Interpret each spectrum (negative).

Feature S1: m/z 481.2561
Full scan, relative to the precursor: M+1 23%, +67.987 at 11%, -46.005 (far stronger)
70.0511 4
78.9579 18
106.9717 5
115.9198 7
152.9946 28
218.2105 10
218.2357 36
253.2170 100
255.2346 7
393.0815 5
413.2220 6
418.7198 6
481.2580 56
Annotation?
The ion is C22H42O9P-. Likely class: Glycerophospholipids. This ion alone may not settle the call. Estimated probability 0.93. Elutes at 672 s. CE 40.
Annotated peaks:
- 78.9579: O3P-
- 152.9946: C3H6O5P-
- 253.2170: C16H29O2-
- 481.2580: C22H42O9P- (precursor)

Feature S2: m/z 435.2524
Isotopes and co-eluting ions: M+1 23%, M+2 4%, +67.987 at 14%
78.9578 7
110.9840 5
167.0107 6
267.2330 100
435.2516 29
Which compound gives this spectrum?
[M-H]- of LPA 18:1, C21H41O7P. Estimated probability 0.94. Elutes at 673 s. CE 40.
Annotated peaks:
- 78.9578: O3P-
- 110.9840: CH4O4P-
- 167.0107: C4H8O5P-
- 267.2330: C17H31O2-
- 435.2516: C21H40O7P- (precursor)

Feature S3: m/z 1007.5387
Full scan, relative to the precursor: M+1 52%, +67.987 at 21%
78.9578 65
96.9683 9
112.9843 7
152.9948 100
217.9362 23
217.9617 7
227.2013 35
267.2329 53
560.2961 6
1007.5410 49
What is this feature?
No annotation. Elutes at 673 s. CE 40.

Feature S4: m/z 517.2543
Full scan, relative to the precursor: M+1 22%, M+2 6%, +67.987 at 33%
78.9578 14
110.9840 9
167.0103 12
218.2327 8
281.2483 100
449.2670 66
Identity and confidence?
C23H43NaO9P-; most likely C22H43O7P as [M-H+HCOONa]-. No structure assigned. This ion alone may not settle the call. Estimated probability 0.93. Elutes at 674 s. CE 40.
Annotated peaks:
- 78.9578: O3P-
- 281.2483: C18H33O2-
- 449.2670: C22H42O7P- (loss of CHNaO2)

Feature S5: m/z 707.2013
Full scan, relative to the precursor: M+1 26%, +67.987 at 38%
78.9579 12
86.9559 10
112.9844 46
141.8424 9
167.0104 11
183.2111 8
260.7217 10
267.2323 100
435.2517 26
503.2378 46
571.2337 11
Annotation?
Not annotated. Elutes at 675 s. CE 40.

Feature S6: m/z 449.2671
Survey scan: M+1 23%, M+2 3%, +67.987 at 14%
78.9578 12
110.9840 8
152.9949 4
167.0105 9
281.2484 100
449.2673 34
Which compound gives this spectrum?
C22H42O7P-; most likely C22H43O7P as [M-H]-. No structure assigned. Likely class: Glycerophospholipids. Estimated probability 0.99. Elutes at 676 s. CE 40.
Possible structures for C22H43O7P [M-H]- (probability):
- CCCCCCCCC=CCCCCCCCC(=O)OCC(O)COP(=O)(O)OC: 0.52
- (2-methoxy-3-phosphonooxypropyl) (Z)-octadec-9-enoate, CCCCCCCCC=CCCCCCCCC(=O)OCC(COP(=O)(O)O)OC: 0.07
- CCCCCCCCC=CCCCCCCCC(=O)OC(CO)COP(=O)(O)OC: 0.05
- other: 0.36
Annotated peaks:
- 78.9578: O3P-
- 110.9840: CH4O4P-
- 152.9949: C3H6O5P-
- 167.0105: C4H8O5P-
- 281.2484: C18H33O2-
- 449.2673: C22H42O7P- (precursor)

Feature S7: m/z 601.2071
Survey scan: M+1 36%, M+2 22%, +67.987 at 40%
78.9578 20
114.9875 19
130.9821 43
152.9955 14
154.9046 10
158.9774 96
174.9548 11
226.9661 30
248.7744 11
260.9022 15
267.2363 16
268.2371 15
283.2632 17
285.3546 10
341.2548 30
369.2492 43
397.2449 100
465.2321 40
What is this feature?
Not annotated. Elutes at 676 s. CE 40.

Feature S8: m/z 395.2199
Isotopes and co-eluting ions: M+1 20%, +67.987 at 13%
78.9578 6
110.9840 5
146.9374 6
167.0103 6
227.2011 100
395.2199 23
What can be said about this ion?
C18H36O7P-; most likely C18H37O7P as [M-H]-. No structure assigned. Estimated probability 0.98. Elutes at 677 s. CE 40.
Possible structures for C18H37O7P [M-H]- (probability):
- CCCCCCCCCCCCCC(=O)OCC(O)COP(=O)(O)OC (in silico): 0.14
- (2-methoxy-3-phosphonooxypropyl) tetradecanoate, CCCCCCCCCCCCCC(=O)OCC(COP(=O)(O)O)OC: 0.05
- CCCCCCCCCCCCCC(=O)OC(CO)COP(=O)(O)OC (in silico): 0.04
- other: 0.77
Annotated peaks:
- 78.9578: O3P-
- 110.9840: CH4O4P-
- 167.0103: C4H8O5P-
- 227.2011: C14H27O2-
- 395.2199: C18H36O7P- (precursor)

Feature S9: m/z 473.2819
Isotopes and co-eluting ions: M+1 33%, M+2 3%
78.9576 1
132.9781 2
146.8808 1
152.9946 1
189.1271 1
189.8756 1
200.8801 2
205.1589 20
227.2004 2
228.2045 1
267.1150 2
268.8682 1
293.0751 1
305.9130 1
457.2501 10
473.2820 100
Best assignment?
C28H42O4P-; most likely C28H43O4P as [M-H]-. No structure assigned. Estimated probability 0.96. Elutes at 678 s. CE 40.
Possible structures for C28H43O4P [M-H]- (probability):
- bis(2,4-ditert-butylphenyl) hydrogen phosphate, CC(C)(C)c1ccc(OP(=O)(O)Oc2ccc(C(C)(C)C)cc2C(C)(C)C)c(C(C)(C)C)c1: 0.44
- bis(3,5-ditert-butyl-4-hydroxyphenyl)phosphinic acid, CC(C)(C)c1cc(P(=O)(O)c2cc(C(C)(C)C)c(O)c(C(C)(C)C)c2)cc(C(C)(C)C)c1O: 0.11
- bis(3,5-ditert-butylphenyl) hydrogen phosphate, CC(C)(C)c1cc(OP(=O)(O)Oc2cc(C(C)(C)C)cc(C(C)(C)C)c2)cc(C(C)(C)C)c1: 0.04
- other: 0.41
Annotated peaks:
- 78.9576: O3P-
- 189.1271: C13H17O-
- 205.1589: C14H21O-
- 267.1150: C14H20O3P-
- 457.2501: C27H38O4P- (loss of CH4)
- 473.2820: C28H42O4P- (precursor)

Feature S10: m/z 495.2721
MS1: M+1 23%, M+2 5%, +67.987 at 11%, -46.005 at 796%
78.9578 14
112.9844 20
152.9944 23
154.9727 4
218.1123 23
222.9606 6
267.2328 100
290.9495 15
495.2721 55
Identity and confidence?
lysophosphatidylglycerol; LPG 17:1; C23H45O9P; [M-H]-. The chain is known only by its carbons and double bonds. Elutes at 680 s. CE 40.
Annotated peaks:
- 78.9578: O3P-
- 152.9944: C3H6O5P-
- 267.2328: C17H31O2-
- 495.2721: C23H44O9P- (precursor)

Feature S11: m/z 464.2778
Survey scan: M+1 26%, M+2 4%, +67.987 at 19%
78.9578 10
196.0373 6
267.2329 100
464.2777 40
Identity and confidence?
LPE 17:1, C22H44NO7P, [M-H]-; lysophosphatidylethanolamine by its class-specific fragments. Double-bond position and branching are not determined. Elutes at 681 s. CE 40.
Annotated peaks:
- 78.9578: O3P-
- 196.0373: C5H11NO5P-
- 267.2329: C17H31O2-
- 464.2777: C22H43NO7P- (precursor)

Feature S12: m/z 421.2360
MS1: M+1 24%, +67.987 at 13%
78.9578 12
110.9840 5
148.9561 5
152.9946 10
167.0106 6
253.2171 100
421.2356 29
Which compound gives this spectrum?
C20H38O7P-; most likely C20H39O7P as [M-H]-. No structure assigned. Likely class: Glycerophospholipids. Estimated probability 0.97. Elutes at 682 s. CE 40.
Possible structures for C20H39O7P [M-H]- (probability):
- CCCCCCC=CCCCCCCCC(=O)OCC(O)COP(=O)(O)OC (in silico): 0.17
- CCCCCCC=CCCCCCCCC(=O)OC(CO)COP(=O)(O)OC (in silico): 0.04
- other: 0.79
Annotated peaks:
- 78.9578: O3P-
- 110.9840: CH4O4P-
- 152.9946: C3H6O5P-
- 167.0106: C4H8O5P-
- 253.2171: C16H29O2-
- 421.2356: C20H38O7P- (precursor)

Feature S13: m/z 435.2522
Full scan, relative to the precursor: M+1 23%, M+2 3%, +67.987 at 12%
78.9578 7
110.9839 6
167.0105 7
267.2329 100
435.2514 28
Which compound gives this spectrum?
[M-H]- of LPA 18:1, C21H41O7P. Estimated probability 0.94. Elutes at 683 s. CE 40.
Annotated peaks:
- 78.9578: O3P-
- 110.9839: CH4O4P-
- 167.0105: C4H8O5P-
- 267.2329: C17H31O2-
- 435.2514: C21H40O7P- (precursor)

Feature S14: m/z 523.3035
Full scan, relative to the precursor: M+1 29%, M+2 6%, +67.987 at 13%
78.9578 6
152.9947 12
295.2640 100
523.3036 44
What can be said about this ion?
Lipid: LPG 19:1 (C25H49O9P, [M-H]-). Elutes at 686 s. CE 40.
Annotated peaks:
- 78.9578: O3P-
- 152.9947: C3H6O5P-
- 295.2640: C19H35O2-
- 523.3036: C25H48O9P- (precursor)

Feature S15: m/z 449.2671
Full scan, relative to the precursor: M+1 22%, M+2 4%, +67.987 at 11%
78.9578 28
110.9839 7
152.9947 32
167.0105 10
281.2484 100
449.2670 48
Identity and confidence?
C22H42O7P-; most likely C22H43O7P as [M-H]-. No structure assigned. Estimated probability 0.99. Elutes at 686 s. CE 40.
Possible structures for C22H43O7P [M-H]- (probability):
- CCCCCCCCC=CCCCCCCCC(=O)OCC(O)COP(=O)(O)OC: 0.52
- (2-methoxy-3-phosphonooxypropyl) (Z)-octadec-9-enoate, CCCCCCCCC=CCCCCCCCC(=O)OCC(COP(=O)(O)O)OC: 0.07
- CCCCCCCCC=CCCCCCCCC(=O)OC(CO)COP(=O)(O)OC: 0.05
- other: 0.36
Annotated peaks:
- 78.9578: O3P-
- 110.9839: CH4O4P-
- 152.9947: C3H6O5P-
- 167.0105: C4H8O5P-
- 281.2484: C18H33O2-
- 449.2670: C22H42O7P- (precursor)

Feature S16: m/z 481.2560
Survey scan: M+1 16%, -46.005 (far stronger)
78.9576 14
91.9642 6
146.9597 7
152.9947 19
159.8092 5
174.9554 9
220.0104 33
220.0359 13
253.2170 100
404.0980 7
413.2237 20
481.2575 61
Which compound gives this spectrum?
The ion is C22H42O9P-. Estimated probability 1.00. Elutes at 687 s. CE 40.
Annotated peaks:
- 78.9576: O3P-
- 152.9947: C3H6O5P-
- 253.2170: C16H29O2-
- 481.2575: C22H42O9P- (precursor)

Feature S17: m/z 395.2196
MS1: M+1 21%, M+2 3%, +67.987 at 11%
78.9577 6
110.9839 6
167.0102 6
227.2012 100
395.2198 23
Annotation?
C18H36O7P-; most likely C18H37O7P as [M-H]-. No structure assigned. Estimated probability 0.98. Elutes at 687 s. CE 40.
Possible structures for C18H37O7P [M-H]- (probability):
- CCCCCCCCCCCCCC(=O)OCC(O)COP(=O)(O)OC (in silico): 0.14
- (2-methoxy-3-phosphonooxypropyl) tetradecanoate, CCCCCCCCCCCCCC(=O)OCC(COP(=O)(O)O)OC: 0.05
- CCCCCCCCCCCCCC(=O)OC(CO)COP(=O)(O)OC (in silico): 0.04
- other: 0.77
Annotated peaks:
- 78.9577: O3P-
- 110.9839: CH4O4P-
- 167.0102: C4H8O5P-
- 227.2012: C14H27O2-
- 395.2198: C18H36O7P- (precursor)

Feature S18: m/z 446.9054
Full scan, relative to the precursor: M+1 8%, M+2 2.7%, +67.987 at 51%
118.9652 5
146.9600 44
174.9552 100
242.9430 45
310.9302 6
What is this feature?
No confident match or formula. Elutes at 689 s. CE 40.

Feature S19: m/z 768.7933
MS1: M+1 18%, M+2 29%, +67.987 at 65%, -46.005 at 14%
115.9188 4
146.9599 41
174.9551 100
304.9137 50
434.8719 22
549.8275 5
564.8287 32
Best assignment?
No confident match or formula. Elutes at 689 s. CE 40.

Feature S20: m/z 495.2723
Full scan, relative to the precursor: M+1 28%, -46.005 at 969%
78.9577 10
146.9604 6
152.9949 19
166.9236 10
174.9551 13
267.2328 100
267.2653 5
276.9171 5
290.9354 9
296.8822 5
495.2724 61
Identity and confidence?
The ion is C23H44O9P-. Estimated probability 0.99. Elutes at 691 s. CE 40.
Annotated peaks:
- 78.9577: O3P-
- 152.9949: C3H6O5P-
- 267.2328: C17H31O2-
- 495.2724: C23H44O9P- (precursor)

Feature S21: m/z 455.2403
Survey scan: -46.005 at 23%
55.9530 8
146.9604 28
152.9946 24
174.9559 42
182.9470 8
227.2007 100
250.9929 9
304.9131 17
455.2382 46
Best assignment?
The ion is C20H40O9P-. Likely class: Glycerophospholipids. Estimated probability 0.96. Elutes at 691 s. CE 40.
Annotated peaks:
- 152.9946: C3H6O5P-
- 227.2007: C14H27O2-
- 455.2382: C20H40O9P- (precursor)

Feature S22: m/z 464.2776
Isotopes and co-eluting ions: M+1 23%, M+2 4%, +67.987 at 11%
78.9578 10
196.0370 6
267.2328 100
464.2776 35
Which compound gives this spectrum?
Level 3: LPE 17:1 | C22H44NO7P | [M-H]-. Elutes at 691 s. CE 40.
Annotated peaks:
- 78.9578: O3P-
- 196.0370: C5H11NO5P-
- 267.2328: C17H31O2-
- 464.2776: C22H43NO7P- (precursor)

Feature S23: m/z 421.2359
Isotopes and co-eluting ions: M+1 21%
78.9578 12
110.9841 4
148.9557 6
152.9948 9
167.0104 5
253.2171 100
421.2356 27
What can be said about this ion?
C20H38O7P-; most likely C20H39O7P as [M-H]-. No structure assigned. Estimated probability 0.97. Elutes at 692 s. CE 40.
Possible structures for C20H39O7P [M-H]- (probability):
- CCCCCCC=CCCCCCCCC(=O)OCC(O)COP(=O)(O)OC (in silico): 0.17
- CCCCCCC=CCCCCCCCC(=O)OC(CO)COP(=O)(O)OC (in silico): 0.04
- other: 0.79
Annotated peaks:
- 78.9578: O3P-
- 110.9841: CH4O4P-
- 152.9948: C3H6O5P-
- 167.0104: C4H8O5P-
- 253.2171: C16H29O2-
- 421.2356: C20H38O7P- (precursor)

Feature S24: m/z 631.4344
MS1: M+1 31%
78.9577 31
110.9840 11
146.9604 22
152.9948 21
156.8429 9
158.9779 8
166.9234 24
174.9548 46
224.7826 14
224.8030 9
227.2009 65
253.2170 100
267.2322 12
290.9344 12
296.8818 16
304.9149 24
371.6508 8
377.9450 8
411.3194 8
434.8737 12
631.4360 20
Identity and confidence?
Lipid: PA 14:0_17:1 (C34H65O8P, [M-H]-). Elutes at 693 s. CE 40.
Annotated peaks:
- 78.9577: O3P-
- 110.9840: CH4O4P-
- 152.9948: C3H6O5P-
- 227.2009: C14H27O2-
- 253.2170: C16H29O2-
- 267.2322: C17H31O2-
- 411.3194: C21H48O5P-
- 631.4360: C34H64O8P- (precursor)

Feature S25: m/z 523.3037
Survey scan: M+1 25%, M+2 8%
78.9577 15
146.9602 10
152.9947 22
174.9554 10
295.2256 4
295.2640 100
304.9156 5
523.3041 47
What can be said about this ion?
Lipid: LPG 19:1 (C25H49O9P, [M-H]-). Elutes at 696 s. CE 40.
Annotated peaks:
- 78.9577: O3P-
- 152.9947: C3H6O5P-
- 295.2256: C18H31O3-
- 295.2640: C19H35O2-
- 523.3041: C25H48O9P- (precursor)

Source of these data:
Species: Edwardsiella tarda
MS platform: Agilent 6470A
Run details: treatment: control (no arginine); time: 5 h; medium: M9 minimal medium; material: Bacterial cells; strain: ATCC 15947; chromatography: Normal phase; Agilent ZORBAX Eclipse Plus C18 (100 x 2.1 mm, 3.5 µm)
Title: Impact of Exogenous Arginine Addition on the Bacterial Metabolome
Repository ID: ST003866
